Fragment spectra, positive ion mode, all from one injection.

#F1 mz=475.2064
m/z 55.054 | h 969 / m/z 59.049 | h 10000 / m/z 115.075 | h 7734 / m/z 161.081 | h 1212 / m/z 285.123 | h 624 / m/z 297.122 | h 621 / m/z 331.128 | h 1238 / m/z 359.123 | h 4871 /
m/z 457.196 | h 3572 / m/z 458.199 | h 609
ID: Best ion formula, uncertain: C24H31N2O8+. Observed at 5.0 min.
Assigned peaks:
  457.196 = C24H29N2O7+ (H2O lost)
  359.123 = C18H19N2O6+ (C6H12O2 lost)
  331.128 = C17H19N2O5+ (C7H12O3 lost)
  297.122 = C17H17N2O3+ (C7H14O5 lost)
  285.123 = C16H17N2O3+ (C8H14O5 lost)
  161.081 = C7H13O4+
  115.075 = C6H11O2+
  59.049 = C3H7O+
  55.054 = C4H7+

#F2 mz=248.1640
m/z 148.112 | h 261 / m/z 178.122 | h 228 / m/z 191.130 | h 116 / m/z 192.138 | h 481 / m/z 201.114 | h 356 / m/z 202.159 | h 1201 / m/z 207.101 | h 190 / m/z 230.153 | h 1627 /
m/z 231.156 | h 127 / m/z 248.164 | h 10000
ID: Ion C15H22NO2+, likely [M+H]+ of C15H21NO2; structure open. Observed at 4.7 min.
Assigned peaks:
  248.164 = C15H22NO2+ precursor
  230.153 = C15H20NO+ (H2O lost)
  202.159 = C14H20N+ (CH2O2 lost)
  201.114 = C13H15NO+•
  192.138 = C12H18NO+ (C3H4O lost)
  178.122 = C11H16NO+ (C4H6O lost)
  148.112 = C10H14N+ (C5H8O2 lost)

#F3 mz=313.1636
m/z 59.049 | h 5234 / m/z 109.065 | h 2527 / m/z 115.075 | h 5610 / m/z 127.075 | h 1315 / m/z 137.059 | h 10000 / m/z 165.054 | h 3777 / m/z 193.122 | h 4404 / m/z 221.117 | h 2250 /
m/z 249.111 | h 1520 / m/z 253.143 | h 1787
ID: Composition C16H25O6+; not identified further. Observed at 4.9 min.
Assigned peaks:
  253.143 = C14H21O4+ (C2H4O2 lost)
  249.111 = C14H17O4+ (C2H8O2 lost)
  221.117 = C13H17O3+ (C3H8O3 lost)
  193.122 = C12H17O2+ (C4H8O4 lost)
  165.054 = C9H9O3+ (C7H16O3 lost)
  137.059 = C8H9O2+ (C8H16O4 lost)
  127.075 = C7H11O2+ (C9H14O4 lost)
  115.075 = C6H11O2+ (C10H14O4 lost)
  109.065 = C7H9O+
  59.049 = C3H7O+

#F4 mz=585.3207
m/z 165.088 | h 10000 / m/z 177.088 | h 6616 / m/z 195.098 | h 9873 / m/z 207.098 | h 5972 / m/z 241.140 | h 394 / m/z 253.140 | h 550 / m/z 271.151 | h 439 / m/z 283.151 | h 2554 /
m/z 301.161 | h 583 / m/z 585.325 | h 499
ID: Unknown. Observed at 4.7 min.

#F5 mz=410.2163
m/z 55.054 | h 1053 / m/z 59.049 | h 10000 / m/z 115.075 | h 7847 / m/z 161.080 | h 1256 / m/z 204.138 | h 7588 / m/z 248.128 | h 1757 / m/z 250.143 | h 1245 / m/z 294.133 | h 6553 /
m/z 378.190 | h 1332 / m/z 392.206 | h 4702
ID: Ion C21H32NO7+, likely [M+H]+ of C21H31NO7; structure open. Observed at 4.6 min.
Assigned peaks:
  392.206 = C21H30NO6+ (H2O lost)
  378.190 = C20H28NO6+ (CH4O lost)
  294.133 = C15H20NO5+ (C6H12O2 lost)
  250.143 = C14H20NO3+ (C7H12O4 lost)
  248.128 = C14H18NO3+ (C7H14O4 lost)
  204.138 = C13H18NO+
  161.080 = C7H13O4+
  115.075 = C6H11O2+
  59.049 = C3H7O+
  55.054 = C4H7+

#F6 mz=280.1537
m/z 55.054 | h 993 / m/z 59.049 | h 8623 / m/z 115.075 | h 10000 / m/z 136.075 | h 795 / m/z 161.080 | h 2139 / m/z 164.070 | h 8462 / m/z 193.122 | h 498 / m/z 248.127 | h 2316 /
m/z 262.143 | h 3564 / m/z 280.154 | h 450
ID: Composition C15H22NO4+; not identified further. Likely class: Benzene and substituted derivatives. Observed at 4.5 min.
Assigned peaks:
  280.154 = C15H22NO4+ precursor
  262.143 = C15H20NO3+ (H2O lost)
  248.127 = C14H18NO3+ (CH4O lost)
  193.122 = C12H17O2+ (C3H5NO2 lost)
  164.070 = C9H10NO2+ (C6H12O2 lost)
  161.080 = C7H13O4+ (C8H9N lost)
  136.075 = C8H10NO+ (C7H12O3 lost)
  115.075 = C6H11O2+ (C9H11NO2 lost)
  59.049 = C3H7O+
  55.054 = C4H7+

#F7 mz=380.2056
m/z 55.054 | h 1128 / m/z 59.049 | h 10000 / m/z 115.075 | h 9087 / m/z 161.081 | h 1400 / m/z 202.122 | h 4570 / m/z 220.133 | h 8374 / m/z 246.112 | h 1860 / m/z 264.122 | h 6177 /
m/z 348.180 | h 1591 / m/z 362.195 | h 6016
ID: Composition C20H30NO6+; not identified further. Observed at 4.8 min.
Assigned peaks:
  362.195 = C20H28NO5+ (H2O lost)
  348.180 = C19H26NO5+ (CH4O lost)
  264.122 = C14H18NO4+ (C6H12O2 lost)
  246.112 = C14H16NO3+ (C6H14O3 lost)
  220.133 = C13H18NO2+ (C7H12O4 lost)
  202.122 = C13H16NO+ (C7H14O5 lost)
  161.081 = C7H13O4+
  115.075 = C6H11O2+
  59.049 = C3H7O+
  55.054 = C4H7+

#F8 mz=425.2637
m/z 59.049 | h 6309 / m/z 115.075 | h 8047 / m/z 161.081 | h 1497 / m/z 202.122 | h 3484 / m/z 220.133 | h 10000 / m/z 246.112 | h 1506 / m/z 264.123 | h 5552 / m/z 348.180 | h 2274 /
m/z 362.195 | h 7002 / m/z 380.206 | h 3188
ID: Best ion formula, uncertain: C22H37N2O6+. Another ion of the same compound would help confirm this. Observed at 4.8 min.
Assigned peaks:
  380.206 = C20H30NO6+ (C2H7N lost)
  362.195 = C20H28NO5+ (C2H9NO lost)
  348.180 = C19H26NO5+ (C3H11NO lost)
  264.123 = C14H18NO4+ (C8H19NO2 lost)
  220.133 = C13H18NO2+
  202.122 = C13H16NO+
  161.081 = C7H13O4+
  115.075 = C6H11O2+
  59.049 = C3H7O+

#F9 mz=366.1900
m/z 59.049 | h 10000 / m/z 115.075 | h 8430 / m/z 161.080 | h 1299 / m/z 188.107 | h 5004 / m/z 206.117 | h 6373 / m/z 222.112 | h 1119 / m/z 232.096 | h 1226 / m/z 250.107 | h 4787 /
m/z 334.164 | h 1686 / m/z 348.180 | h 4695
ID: Ion C19H28NO6+, likely [M+H]+ of C19H27NO6; structure open. Observed at 4.6 min.
Assigned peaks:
  348.180 = C19H26NO5+ (H2O lost)
  334.164 = C18H24NO5+ (CH4O lost)
  250.107 = C13H16NO4+ (C6H12O2 lost)
  232.096 = C13H14NO3+ (C6H14O3 lost)
  222.112 = C12H16NO3+ (C7H12O3 lost)
  206.117 = C12H16NO2+ (C7H12O4 lost)
  188.107 = C12H14NO+ (C7H14O5 lost)
  161.080 = C7H13O4+
  115.075 = C6H11O2+
  59.049 = C3H7O+

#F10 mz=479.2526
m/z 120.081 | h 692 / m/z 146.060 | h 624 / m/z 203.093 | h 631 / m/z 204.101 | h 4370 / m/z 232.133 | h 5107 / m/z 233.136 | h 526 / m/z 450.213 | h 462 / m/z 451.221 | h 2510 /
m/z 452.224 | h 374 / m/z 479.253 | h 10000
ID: Composition C28H35N2O5+; not identified further. Observed at 4.5 min.
Assigned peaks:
  479.253 = C28H35N2O5+ precursor
  451.221 = C26H31N2O5+ (C2H4 lost)
  232.133 = C14H18NO2+
  204.101 = C12H14NO2+
  203.093 = C12H13NO2+•
  146.060 = C9H8NO+
  120.081 = C8H10N+

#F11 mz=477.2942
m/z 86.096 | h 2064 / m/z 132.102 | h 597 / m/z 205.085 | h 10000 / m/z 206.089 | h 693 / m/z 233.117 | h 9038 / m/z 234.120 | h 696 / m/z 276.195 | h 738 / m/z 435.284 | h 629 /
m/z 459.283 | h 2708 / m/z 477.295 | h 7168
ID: Best ion formula, uncertain: C26H41N2O6+. Observed at 4.9 min.
Assigned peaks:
  477.295 = C26H41N2O6+ precursor
  459.283 = C26H39N2O5+ (H2O lost)
  435.284 = C24H39N2O5+ (C2H2O lost)
  276.195 = C17H26NO2+
  233.117 = C14H17O3+
  205.085 = C12H13O3+
  132.102 = C6H14NO2+
  86.096 = C5H12N+

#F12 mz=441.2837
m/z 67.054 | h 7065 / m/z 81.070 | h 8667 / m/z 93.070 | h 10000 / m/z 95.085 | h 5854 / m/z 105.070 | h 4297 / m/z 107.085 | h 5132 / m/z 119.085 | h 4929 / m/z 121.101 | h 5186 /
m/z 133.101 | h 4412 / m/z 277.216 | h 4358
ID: Ion C24H41O7+, likely [M+H]+ of C24H40O7; structure open. Observed at 4.8 min.
Assigned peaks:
  277.216 = C18H29O2+ (C6H12O5 lost)
  133.101 = C10H13+
  121.101 = C9H13+
  119.085 = C9H11+
  107.085 = C8H11+
  105.070 = C8H9+
  95.085 = C7H11+
  93.070 = C7H9+
  81.070 = C6H9+
  67.054 = C5H7+

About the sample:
Source: Alternaria
Acquired on: Q Exactive
Study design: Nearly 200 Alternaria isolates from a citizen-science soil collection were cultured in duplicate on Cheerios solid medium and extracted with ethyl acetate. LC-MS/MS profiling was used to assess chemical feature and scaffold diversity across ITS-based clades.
Material: fungal culture extract
Method: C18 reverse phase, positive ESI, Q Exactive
Extract: ethyl acetate
Time: 3 weeks
Dataset: Chemical and Genetic Fungal Diversity
Accession: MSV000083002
